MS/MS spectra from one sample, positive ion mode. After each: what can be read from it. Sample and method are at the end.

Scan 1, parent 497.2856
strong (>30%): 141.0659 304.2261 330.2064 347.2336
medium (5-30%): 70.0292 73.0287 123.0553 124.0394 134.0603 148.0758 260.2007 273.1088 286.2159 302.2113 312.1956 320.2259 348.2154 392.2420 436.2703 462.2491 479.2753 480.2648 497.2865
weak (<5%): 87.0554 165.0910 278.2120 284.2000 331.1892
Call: Fragments: 347.2336 C20H31N2O3+, 330.2064 C20H28NO3+, 304.2261 C19H30NO2+, 260.2007 C17H26NO+, 141.0659 C6H9N2O2+, 123.0553 C6H7N2O+. Composition C25H41N2O8+; not identified further. Confidence 0.93. Observed at 3.9 min.

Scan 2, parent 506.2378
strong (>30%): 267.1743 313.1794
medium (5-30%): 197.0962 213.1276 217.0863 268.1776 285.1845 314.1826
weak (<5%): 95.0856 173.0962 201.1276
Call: Peaks explained: 313.1794 C20H25O3+, 267.1743 C19H23O+, 213.1276 C15H17O+, 197.0962 C14H13O+. Likely formula C26H32O9 ([M+NH4]+, ion C26H36NO9+). Confidence 0.94. Observed at 3.9 min.

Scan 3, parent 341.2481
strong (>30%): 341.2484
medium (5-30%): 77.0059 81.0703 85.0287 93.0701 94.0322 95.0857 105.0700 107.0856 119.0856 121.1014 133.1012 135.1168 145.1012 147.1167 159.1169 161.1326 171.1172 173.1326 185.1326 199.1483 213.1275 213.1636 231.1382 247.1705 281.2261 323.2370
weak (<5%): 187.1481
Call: Composition C23H33O2+; not identified further. Likely class: Steroids and steroid derivatives. Confidence 1.00. Observed at 3.9 min.

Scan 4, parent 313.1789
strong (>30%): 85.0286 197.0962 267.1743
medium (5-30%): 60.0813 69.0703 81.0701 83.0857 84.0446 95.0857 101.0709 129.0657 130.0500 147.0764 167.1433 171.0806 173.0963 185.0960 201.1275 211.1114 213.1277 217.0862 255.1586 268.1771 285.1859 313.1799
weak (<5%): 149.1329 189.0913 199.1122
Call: Peaks explained: 267.1743 C19H23O+, 85.0286 C4H5O2+. Composition C20H25O3+; not identified further. Confidence 0.99. Observed at 3.9 min.

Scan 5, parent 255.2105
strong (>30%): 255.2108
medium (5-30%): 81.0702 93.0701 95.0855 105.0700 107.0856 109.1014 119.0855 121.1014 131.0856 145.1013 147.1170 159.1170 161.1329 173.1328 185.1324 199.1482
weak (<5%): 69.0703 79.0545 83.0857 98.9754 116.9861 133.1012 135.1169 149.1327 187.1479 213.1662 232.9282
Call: Fragment formulas: 173.1328 C13H17+, 159.1170 C12H15+, 145.1013 C11H13+, 81.0702 C6H9+. Composition C19H27+; not identified further. Likely class: Steroids and steroid derivatives. Confidence 1.00. Observed at 3.9 min.

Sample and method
Sample origin: Homo sapiens
Acquired on: Q Exactive
Clinical group: healthy
Method: C18 positive ESI, Q Exactive
Extract: methanol
Material: urine
Title: Amerindians UrbanizationGradient
Accession: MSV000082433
